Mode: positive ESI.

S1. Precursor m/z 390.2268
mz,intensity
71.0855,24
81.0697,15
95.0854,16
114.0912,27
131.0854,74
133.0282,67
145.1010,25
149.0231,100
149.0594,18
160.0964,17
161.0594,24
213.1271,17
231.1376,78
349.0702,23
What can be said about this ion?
The ion is C22H32NO5+. Likely class: Naphthofurans. It comes off at 5.0 min.
Assigned peaks: 71.0855: C5H11+; 81.0697: C6H9+; 95.0854: C7H11+; 114.0912: C6H12NO+; 131.0854: C10H11+; 133.0282: C8H5O2+; 145.1010: C11H13+; 149.0231: C8H5O3+; 149.0594: C9H9O2+; 160.0964: C7H14NO3+; 161.0594: C10H9O2+; 213.1271: C15H17O+; 231.1376: C15H19O2+

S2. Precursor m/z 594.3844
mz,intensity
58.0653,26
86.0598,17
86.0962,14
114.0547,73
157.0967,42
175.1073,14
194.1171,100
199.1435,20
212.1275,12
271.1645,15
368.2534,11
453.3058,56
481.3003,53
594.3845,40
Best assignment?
The ion is C30H52N5O7+. Likely class: Peptidomimetics. It comes off at 5.5 min.
Assigned peaks: 58.0653: C3H8N+; 86.0598: C4H8NO+; 86.0962: C5H12N+; 114.0547: C5H8NO2+; 157.0967: C7H13N2O2+; 175.1073: C7H15N2O3+; 194.1171: C11H16NO2+; 199.1435: C10H19N2O2+; 212.1275: C11H18NO3+; 271.1645: C13H23N2O4+; 368.2534: C19H34N3O4+; 453.3058: C23H41N4O5+; 481.3003: C24H41N4O6+; 594.3845: C30H52N5O7+ precursor

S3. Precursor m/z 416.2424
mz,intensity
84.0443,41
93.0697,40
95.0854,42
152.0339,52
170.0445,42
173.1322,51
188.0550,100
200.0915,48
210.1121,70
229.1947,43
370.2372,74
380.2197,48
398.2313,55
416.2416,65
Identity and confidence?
The ion is C24H34NO5+. It comes off at 5.0 min.
Assigned peaks: 84.0443: C4H6NO+; 93.0697: C7H9+; 95.0854: C7H11+; 152.0339: C7H6NO3+; 170.0445: C7H8NO4+; 173.1322: C13H17+; 188.0550: C7H10NO5+; 200.0915: C9H14NO4+; 210.1121: C11H16NO3+; 229.1947: C17H25+; 370.2372: C23H32NO3+; 398.2313: C24H32NO4+; 416.2416: C24H34NO5+ precursor

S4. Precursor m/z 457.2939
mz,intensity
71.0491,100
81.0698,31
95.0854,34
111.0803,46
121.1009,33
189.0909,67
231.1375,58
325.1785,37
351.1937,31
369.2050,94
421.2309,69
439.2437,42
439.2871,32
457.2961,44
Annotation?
The ion is C28H41O5+. It comes off at 5.2 min.
Assigned peaks: 71.0491: C4H7O+; 81.0698: C6H9+; 95.0854: C7H11+; 111.0803: C7H11O+; 121.1009: C9H13+; 189.0909: C12H13O2+; 231.1375: C15H19O2+; 325.1785: C21H25O3+; 369.2050: C23H29O4+; 457.2961: C28H41O5+ precursor

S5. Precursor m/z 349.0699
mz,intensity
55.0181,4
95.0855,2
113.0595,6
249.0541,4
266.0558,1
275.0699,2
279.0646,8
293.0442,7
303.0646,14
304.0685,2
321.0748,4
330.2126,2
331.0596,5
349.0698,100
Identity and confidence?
The ion is C20H13O6+. It comes off at 5.1 min.
Assigned peaks: 55.0181: C3H3O+; 249.0541: C16H9O3+; 275.0699: C18H11O3+; 279.0646: C17H11O4+; 293.0442: C17H9O5+; 303.0646: C19H11O4+; 321.0748: C19H13O5+; 331.0596: C20H11O5+; 349.0698: C20H13O6+ precursor

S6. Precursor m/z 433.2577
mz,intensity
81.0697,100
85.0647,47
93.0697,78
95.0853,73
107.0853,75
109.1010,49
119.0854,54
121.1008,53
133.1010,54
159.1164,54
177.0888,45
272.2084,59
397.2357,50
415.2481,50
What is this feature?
Best ion formula, uncertain: C25H37O6+. It comes off at 5.1 min.
Assigned peaks: 81.0697: C6H9+; 85.0647: C5H9O+; 93.0697: C7H9+; 95.0853: C7H11+; 107.0853: C8H11+; 109.1010: C8H13+; 119.0854: C9H11+; 121.1008: C9H13+; 133.1010: C10H13+; 159.1164: C12H15+; 397.2357: C25H33O4+; 415.2481: C25H35O5+

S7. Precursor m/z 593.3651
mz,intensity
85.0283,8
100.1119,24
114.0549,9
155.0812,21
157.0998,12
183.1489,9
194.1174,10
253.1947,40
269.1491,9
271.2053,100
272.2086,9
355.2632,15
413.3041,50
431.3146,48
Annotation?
Ion C33H53O9+, likely [M+H]+ of C33H52O9; structure open. Likely class: Steroids and steroid derivatives. It comes off at 5.2 min.
Assigned peaks: 85.0283: C4H5O2+; 253.1947: C19H25+; 271.2053: C19H27O+; 355.2632: C24H35O2+; 413.3041: C27H41O3+; 431.3146: C27H43O4+

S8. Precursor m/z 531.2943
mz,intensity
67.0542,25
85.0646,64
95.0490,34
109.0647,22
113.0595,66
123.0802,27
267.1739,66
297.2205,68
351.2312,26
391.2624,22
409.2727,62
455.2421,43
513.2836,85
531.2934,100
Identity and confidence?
The ion is C30H43O8+. It comes off at 5.0 min.
Assigned peaks: 67.0542: C5H7+; 85.0646: C5H9O+; 95.0490: C6H7O+; 109.0647: C7H9O+; 113.0595: C6H9O2+; 123.0802: C8H11O+; 267.1739: C19H23O+; 297.2205: C21H29O+; 351.2312: C24H31O2+; 391.2624: C27H35O2+; 409.2727: C27H37O3+; 455.2421: C27H35O6+; 513.2836: C30H41O7+; 531.2934: C30H43O8+ precursor

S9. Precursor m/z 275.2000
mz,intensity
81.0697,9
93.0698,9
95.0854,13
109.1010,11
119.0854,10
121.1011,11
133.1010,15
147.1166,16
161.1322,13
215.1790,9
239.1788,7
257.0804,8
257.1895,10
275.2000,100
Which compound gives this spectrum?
The ion is C18H27O2+. Likely class: Fatty Acyls. It comes off at 5.1 min.
Assigned peaks: 81.0697: C6H9+; 93.0698: C7H9+; 95.0854: C7H11+; 109.1010: C8H13+; 119.0854: C9H11+; 121.1011: C9H13+; 133.1010: C10H13+; 147.1166: C11H15+; 161.1322: C12H17+; 215.1790: C16H23+; 239.1788: C18H23+; 257.1895: C18H25O+; 275.2000: C18H27O2+ precursor

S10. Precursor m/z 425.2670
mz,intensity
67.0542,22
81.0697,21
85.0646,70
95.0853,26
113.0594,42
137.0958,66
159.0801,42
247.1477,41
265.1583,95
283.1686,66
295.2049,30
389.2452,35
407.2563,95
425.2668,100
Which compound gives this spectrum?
The ion is C27H37O4+. It comes off at 5.0 min.
Assigned peaks: 67.0542: C5H7+; 81.0697: C6H9+; 85.0646: C5H9O+; 95.0853: C7H11+; 113.0594: C6H9O2+; 137.0958: C9H13O+; 159.0801: C11H11O+; 247.1477: C19H19+; 265.1583: C19H21O+; 283.1686: C19H23O2+; 295.2049: C21H27O+; 407.2563: C27H35O3+; 425.2668: C27H37O4+ precursor

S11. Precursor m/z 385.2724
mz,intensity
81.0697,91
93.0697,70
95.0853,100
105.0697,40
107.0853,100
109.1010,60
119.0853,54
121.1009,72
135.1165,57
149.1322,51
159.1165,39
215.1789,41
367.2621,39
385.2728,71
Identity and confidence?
The ion is C25H37O3+. Likely class: Prenol lipids. It comes off at 5.5 min.
Assigned peaks: 81.0697: C6H9+; 93.0697: C7H9+; 95.0853: C7H11+; 105.0697: C8H9+; 107.0853: C8H11+; 109.1010: C8H13+; 119.0853: C9H11+; 121.1009: C9H13+; 135.1165: C10H15+; 149.1322: C11H17+; 159.1165: C12H15+; 215.1789: C16H23+; 367.2621: C25H35O2+; 385.2728: C25H37O3+ precursor

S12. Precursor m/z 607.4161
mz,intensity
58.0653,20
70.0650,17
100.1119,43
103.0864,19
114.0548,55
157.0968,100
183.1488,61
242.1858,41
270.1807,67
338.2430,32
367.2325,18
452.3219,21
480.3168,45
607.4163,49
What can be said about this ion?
Ion C31H55N6O6+, likely [M+H]+ of C31H54N6O6; structure open. It comes off at 5.2 min.
Assigned peaks: 58.0653: C3H8N+; 70.0650: C4H8N+; 100.1119: C6H14N+; 103.0864: C4H11N2O+; 114.0548: C5H8NO2+; 157.0968: C7H13N2O2+; 183.1488: C10H19N2O+; 242.1858: C12H24N3O2+; 270.1807: C13H24N3O3+; 338.2430: C18H32N3O3+; 367.2325: C18H31N4O4+; 452.3219: C23H42N5O4+; 480.3168: C24H42N5O5+; 607.4163: C31H55N6O6+ precursor

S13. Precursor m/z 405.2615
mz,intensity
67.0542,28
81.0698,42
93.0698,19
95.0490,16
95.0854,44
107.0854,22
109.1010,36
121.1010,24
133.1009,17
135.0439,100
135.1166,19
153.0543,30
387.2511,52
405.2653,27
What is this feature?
The ion is C24H37O5+. This ion alone may not settle the call. It comes off at 5.3 min.
Assigned peaks: 67.0542: C5H7+; 81.0698: C6H9+; 93.0698: C7H9+; 95.0490: C6H7O+; 95.0854: C7H11+; 107.0854: C8H11+; 109.1010: C8H13+; 121.1010: C9H13+; 133.1009: C10H13+; 135.0439: C8H7O2+; 135.1166: C10H15+; 153.0543: C8H9O3+; 387.2511: C24H35O4+; 405.2653: C24H37O5+ precursor

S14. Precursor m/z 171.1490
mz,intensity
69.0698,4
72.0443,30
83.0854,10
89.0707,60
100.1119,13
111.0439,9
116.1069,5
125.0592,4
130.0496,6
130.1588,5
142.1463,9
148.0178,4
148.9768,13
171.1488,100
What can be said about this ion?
Ion C9H19N2O+, likely [M+H]+ of C9H18N2O; structure open. It comes off at 5.0 min.
Assigned peaks: 69.0698: C5H9+; 72.0443: C3H6NO+; 83.0854: C6H11+; 89.0707: C3H9N2O+; 100.1119: C6H14N+; 116.1069: C6H14NO+; 171.1488: C9H19N2O+ precursor

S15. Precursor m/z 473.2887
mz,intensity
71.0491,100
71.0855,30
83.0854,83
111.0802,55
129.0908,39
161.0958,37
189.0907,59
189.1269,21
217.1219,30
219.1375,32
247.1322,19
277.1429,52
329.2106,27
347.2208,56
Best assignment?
The ion is C28H41O6+. It comes off at 5.2 min.
Assigned peaks: 71.0491: C4H7O+; 71.0855: C5H11+; 83.0854: C6H11+; 111.0802: C7H11O+; 129.0908: C7H13O2+; 161.0958: C11H13O+; 189.0907: C12H13O2+; 189.1269: C13H17O+; 217.1219: C14H17O2+; 219.1375: C14H19O2+; 247.1322: C15H19O3+; 277.1429: C16H21O4+; 329.2106: C21H29O3+; 347.2208: C21H31O4+

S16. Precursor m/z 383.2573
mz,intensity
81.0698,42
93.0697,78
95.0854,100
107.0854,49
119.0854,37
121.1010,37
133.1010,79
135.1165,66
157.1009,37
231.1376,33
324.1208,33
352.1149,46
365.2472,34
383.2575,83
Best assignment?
The ion is C25H35O3+. It comes off at 5.4 min.
Assigned peaks: 81.0698: C6H9+; 93.0697: C7H9+; 95.0854: C7H11+; 107.0854: C8H11+; 119.0854: C9H11+; 121.1010: C9H13+; 133.1010: C10H13+; 135.1165: C10H15+; 157.1009: C12H13+; 231.1376: C15H19O2+; 365.2472: C25H33O2+; 383.2575: C25H35O3+ precursor

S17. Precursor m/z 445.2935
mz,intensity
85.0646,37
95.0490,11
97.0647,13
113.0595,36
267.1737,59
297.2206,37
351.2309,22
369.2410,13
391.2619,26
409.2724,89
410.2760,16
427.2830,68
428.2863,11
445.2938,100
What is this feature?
The ion is C27H41O5+. It comes off at 5.3 min.
Assigned peaks: 85.0646: C5H9O+; 95.0490: C6H7O+; 97.0647: C6H9O+; 113.0595: C6H9O2+; 267.1737: C19H23O+; 297.2206: C21H29O+; 351.2309: C24H31O2+; 369.2410: C24H33O3+; 391.2619: C27H35O2+; 409.2724: C27H37O3+; 427.2830: C27H39O4+; 445.2938: C27H41O5+ precursor

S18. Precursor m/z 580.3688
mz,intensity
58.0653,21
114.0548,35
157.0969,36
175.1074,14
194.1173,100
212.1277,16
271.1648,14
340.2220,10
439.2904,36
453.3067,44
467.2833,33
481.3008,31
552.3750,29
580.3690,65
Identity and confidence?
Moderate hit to destruxin B2, CC(C)CC1OC(=O)CCNC(=O)C(C)N(C)C(=O)C(C(C)C)N(C)C(=O)C(C(C)C)NC(=O)C2CCCN2C1=O; C29H49N5O7 as [M+H]+. The formula is firmer than the structure. The isomer 3-L-Valinedestruxin B (CCC(C)C1NC(=O)C2CCCN2C(=O)C(CC(C)C)OC(=O)CCNC(=O)C(C)N(C)C(=O)C(C(C)C)NC1=O) fits about as well. Class: Organic acids and derivatives / Peptidomimetics. It comes off at 5.2 min.
Assigned peaks: 58.0653: C3H8N+; 114.0548: C5H8NO2+; 157.0969: C7H13N2O2+; 175.1074: C7H15N2O3+; 194.1173: C11H16NO2+; 212.1277: C11H18NO3+; 271.1648: C13H23N2O4+; 340.2220: C17H30N3O4+; 439.2904: C22H39N4O5+; 453.3067: C23H41N4O5+; 481.3008: C24H41N4O6+; 580.3690: C29H50N5O7+ precursor

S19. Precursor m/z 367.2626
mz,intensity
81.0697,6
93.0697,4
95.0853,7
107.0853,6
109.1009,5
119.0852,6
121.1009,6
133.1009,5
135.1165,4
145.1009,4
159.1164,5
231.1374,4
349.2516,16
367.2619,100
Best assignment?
The ion is C25H35O2+. Likely class: Prenol lipids. It comes off at 5.6 min.
Assigned peaks: 81.0697: C6H9+; 93.0697: C7H9+; 95.0853: C7H11+; 107.0853: C8H11+; 109.1009: C8H13+; 119.0852: C9H11+; 121.1009: C9H13+; 133.1009: C10H13+; 135.1165: C10H15+; 145.1009: C11H13+; 159.1164: C12H15+; 231.1374: C15H19O2+; 349.2516: C25H33O+; 367.2619: C25H35O2+ precursor

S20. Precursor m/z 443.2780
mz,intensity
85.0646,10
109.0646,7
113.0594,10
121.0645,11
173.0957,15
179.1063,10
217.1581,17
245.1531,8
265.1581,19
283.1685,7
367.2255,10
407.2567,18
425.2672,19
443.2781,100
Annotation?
The ion is C27H39O5+. It comes off at 5.1 min.
Assigned peaks: 85.0646: C5H9O+; 109.0646: C7H9O+; 113.0594: C6H9O2+; 121.0645: C8H9O+; 173.0957: C12H13O+; 179.1063: C11H15O2+; 217.1581: C15H21O+; 245.1531: C16H21O2+; 265.1581: C19H21O+; 283.1685: C19H23O2+; 367.2255: C24H31O3+; 407.2567: C27H35O3+; 425.2672: C27H37O4+; 443.2781: C27H39O5+ precursor

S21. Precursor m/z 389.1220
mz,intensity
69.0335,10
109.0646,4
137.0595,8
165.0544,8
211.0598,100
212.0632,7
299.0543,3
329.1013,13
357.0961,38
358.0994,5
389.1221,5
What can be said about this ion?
Level 2: 3-O-methylfunicone | C20H20O8 | [M+H]+ | CC=Cc1occ(C(=O)c2c(OC)cc(OC)cc2C(=O)OC)c(=O)c1OC. (Organic oxygen compounds > Organooxygen compounds). It comes off at 5.2 min.
Assigned peaks: 69.0335: C4H5O+; 109.0646: C7H9O+; 137.0595: C8H9O2+; 165.0544: C9H9O3+ from *c1coc(C=CC)c(OC)c1=O; 211.0598: C10H11O5+; 299.0543: C16H11O6+; 329.1013: C18H17O6+ from *c1cc(OC)cc(OC)c1C(=O)c1coc(C=CC)c(OC)c1=O; 357.0961: C19H17O7+; 389.1221: C20H21O8+ precursor

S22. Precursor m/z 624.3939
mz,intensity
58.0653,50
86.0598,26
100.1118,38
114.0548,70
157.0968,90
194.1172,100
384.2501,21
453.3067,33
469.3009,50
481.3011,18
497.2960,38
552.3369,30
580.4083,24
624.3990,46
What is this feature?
Ion C31H54N5O8+, likely [M+H]+ of C31H53N5O8; structure open. Likely class: Peptidomimetics. It comes off at 5.5 min.
Assigned peaks: 58.0653: C3H8N+; 86.0598: C4H8NO+; 100.1118: C6H14N+; 114.0548: C5H8NO2+; 157.0968: C7H13N2O2+; 194.1172: C11H16NO2+; 453.3067: C23H41N4O5+; 469.3009: C23H41N4O6+; 481.3011: C24H41N4O6+; 497.2960: C24H41N4O7+; 552.3369: C27H46N5O7+; 624.3990: C31H54N5O8+ precursor

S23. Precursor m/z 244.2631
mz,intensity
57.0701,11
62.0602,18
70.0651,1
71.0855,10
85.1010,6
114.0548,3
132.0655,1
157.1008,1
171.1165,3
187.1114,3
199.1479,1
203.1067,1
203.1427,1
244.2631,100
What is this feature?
Ion C15H34NO+, likely [M+H]+ of C15H33NO; structure open. It comes off at 5.4 min.
Assigned peaks: 57.0701: C4H9+; 62.0602: C2H8NO+; 70.0651: C4H8N+; 71.0855: C5H11+; 85.1010: C6H13+; 244.2631: C15H34NO+ precursor
Possible structures for C15H33NO [M+H]+ (probability): 2-(tridecan-2-ylamino)ethanol, CCCCCCCCCCCC(C)NCCO, p=15%; not listed, p=85%

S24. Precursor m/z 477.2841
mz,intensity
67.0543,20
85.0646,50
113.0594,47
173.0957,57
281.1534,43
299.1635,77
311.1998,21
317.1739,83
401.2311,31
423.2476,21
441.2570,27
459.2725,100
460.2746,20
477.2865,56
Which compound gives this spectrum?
The ion is C27H41O7+. It comes off at 5.1 min.
Assigned peaks: 67.0543: C5H7+; 85.0646: C5H9O+; 113.0594: C6H9O2+; 173.0957: C12H13O+; 299.1635: C19H23O3+; 311.1998: C21H27O2+; 317.1739: C19H25O4+; 401.2311: C24H33O5+; 459.2725: C27H39O6+; 477.2865: C27H41O7+ precursor

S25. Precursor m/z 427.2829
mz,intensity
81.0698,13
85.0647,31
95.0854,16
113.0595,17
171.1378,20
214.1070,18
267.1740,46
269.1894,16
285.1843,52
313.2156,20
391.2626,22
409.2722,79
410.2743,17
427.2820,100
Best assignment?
The ion is C27H39O4+. Likely class: Steroids and steroid derivatives. It comes off at 5.4 min.
Assigned peaks: 81.0698: C6H9+; 85.0647: C5H9O+; 95.0854: C7H11+; 113.0595: C6H9O2+; 171.1378: C10H19O2+; 267.1740: C19H23O+; 269.1894: C19H25O+; 285.1843: C19H25O2+; 313.2156: C21H29O2+; 391.2626: C27H35O2+; 409.2722: C27H37O3+; 427.2820: C27H39O4+ precursor

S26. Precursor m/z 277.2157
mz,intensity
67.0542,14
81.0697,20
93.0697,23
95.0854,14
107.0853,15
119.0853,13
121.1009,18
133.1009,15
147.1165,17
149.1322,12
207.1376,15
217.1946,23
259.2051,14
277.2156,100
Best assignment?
Formula only (level 4): ion C18H29O2+; adduct uncertain. It comes off at 5.4 min.
Assigned peaks: 67.0542: C5H7+; 81.0697: C6H9+; 93.0697: C7H9+; 95.0854: C7H11+; 107.0853: C8H11+; 119.0853: C9H11+; 121.1009: C9H13+; 133.1009: C10H13+; 147.1165: C11H15+; 149.1322: C11H17+; 207.1376: C13H19O2+; 217.1946: C16H25+; 259.2051: C18H27O+; 277.2156: C18H29O2+ precursor

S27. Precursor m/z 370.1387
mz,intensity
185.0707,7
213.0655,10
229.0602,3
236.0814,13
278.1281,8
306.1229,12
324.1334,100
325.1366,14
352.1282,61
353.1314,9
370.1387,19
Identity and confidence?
Ion C19H20N3O5+, likely [M+H]+ of C19H19N3O5; structure open. It comes off at 5.2 min.
Assigned peaks: 185.0707: C11H9N2O+; 213.0655: C12H9N2O2+; 236.0814: C14H10N3O+; 278.1281: C17H16N3O+; 306.1229: C18H16N3O2+; 324.1334: C18H18N3O3+; 352.1282: C19H18N3O4+; 370.1387: C19H20N3O5+ precursor

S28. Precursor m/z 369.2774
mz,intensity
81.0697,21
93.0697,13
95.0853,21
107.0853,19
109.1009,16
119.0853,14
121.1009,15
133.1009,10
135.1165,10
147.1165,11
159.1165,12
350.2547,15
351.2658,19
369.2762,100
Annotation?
The ion is C25H37O2+. It comes off at 5.5 min.
Assigned peaks: 81.0697: C6H9+; 93.0697: C7H9+; 95.0853: C7H11+; 107.0853: C8H11+; 109.1009: C8H13+; 119.0853: C9H11+; 121.1009: C9H13+; 133.1009: C10H13+; 135.1165: C10H15+; 147.1165: C11H15+; 159.1165: C12H15+; 369.2762: C25H37O2+ precursor

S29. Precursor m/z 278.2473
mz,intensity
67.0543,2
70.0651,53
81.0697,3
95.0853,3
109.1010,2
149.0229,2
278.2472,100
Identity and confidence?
Ion C18H32NO+, likely [M+H]+ of C18H31NO; structure open. It comes off at 5.3 min.
Assigned peaks: 67.0543: C5H7+; 70.0651: C4H8N+; 81.0697: C6H9+; 95.0853: C7H11+; 278.2472: C18H32NO+ precursor

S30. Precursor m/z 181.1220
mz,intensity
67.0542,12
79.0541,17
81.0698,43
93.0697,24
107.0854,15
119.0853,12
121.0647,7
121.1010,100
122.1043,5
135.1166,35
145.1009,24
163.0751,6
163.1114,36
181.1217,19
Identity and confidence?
Ion C11H17O2+, likely [M+H]+ of C11H16O2; structure open. It comes off at 5.4 min.
Assigned peaks: 67.0542: C5H7+; 79.0541: C6H7+; 81.0698: C6H9+; 93.0697: C7H9+; 107.0854: C8H11+; 119.0853: C9H11+; 121.0647: C8H9O+; 121.1010: C9H13+; 135.1166: C10H15+; 145.1009: C11H13+; 163.1114: C11H15O+; 181.1217: C11H17O2+ precursor

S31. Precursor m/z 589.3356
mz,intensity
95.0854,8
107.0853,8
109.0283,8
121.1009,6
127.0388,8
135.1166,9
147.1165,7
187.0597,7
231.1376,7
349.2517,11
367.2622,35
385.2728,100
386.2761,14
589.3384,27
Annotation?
Ion C33H49O9+, likely [M+H]+ of C33H48O9; structure open. It comes off at 5.3 min.
Assigned peaks: 95.0854: C7H11+; 107.0853: C8H11+; 109.0283: C6H5O2+; 121.1009: C9H13+; 127.0388: C6H7O3+; 135.1166: C10H15+; 147.1165: C11H15+; 187.0597: C8H11O5+; 231.1376: C15H19O2+; 349.2517: C25H33O+; 367.2622: C25H35O2+; 385.2728: C25H37O3+; 589.3384: C33H49O9+ precursor

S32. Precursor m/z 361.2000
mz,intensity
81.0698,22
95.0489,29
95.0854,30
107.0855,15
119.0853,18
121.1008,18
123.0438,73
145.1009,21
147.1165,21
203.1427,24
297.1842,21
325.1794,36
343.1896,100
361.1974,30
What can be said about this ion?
The ion is C21H29O5+. Likely class: Prenol lipids. It comes off at 5.3 min.
Assigned peaks: 81.0698: C6H9+; 95.0489: C6H7O+; 95.0854: C7H11+; 107.0855: C8H11+; 119.0853: C9H11+; 121.1008: C9H13+; 123.0438: C7H7O2+; 145.1009: C11H13+; 147.1165: C11H15+; 203.1427: C14H19O+; 297.1842: C20H25O2+; 325.1794: C21H25O3+; 343.1896: C21H27O4+; 361.1974: C21H29O5+ precursor

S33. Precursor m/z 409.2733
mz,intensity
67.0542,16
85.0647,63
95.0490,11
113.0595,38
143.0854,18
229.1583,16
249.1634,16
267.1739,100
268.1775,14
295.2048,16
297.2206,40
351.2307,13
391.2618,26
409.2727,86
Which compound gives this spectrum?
Best ion formula, uncertain: C27H37O3+. It comes off at 5.2 min.
Assigned peaks: 67.0542: C5H7+; 85.0647: C5H9O+; 95.0490: C6H7O+; 113.0595: C6H9O2+; 143.0854: C11H11+; 229.1583: C16H21O+; 249.1634: C19H21+; 267.1739: C19H23O+; 295.2048: C21H27O+; 297.2206: C21H29O+; 351.2307: C24H31O2+; 391.2618: C27H35O2+; 409.2727: C27H37O3+ precursor

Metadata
Species: Alternaria
MS platform: Q Exactive
Study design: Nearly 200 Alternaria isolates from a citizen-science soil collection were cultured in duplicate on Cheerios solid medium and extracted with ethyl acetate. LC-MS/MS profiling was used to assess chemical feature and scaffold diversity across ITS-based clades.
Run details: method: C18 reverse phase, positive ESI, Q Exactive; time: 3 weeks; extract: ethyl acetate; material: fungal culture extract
Data set: Chemical and Genetic Fungal Diversity
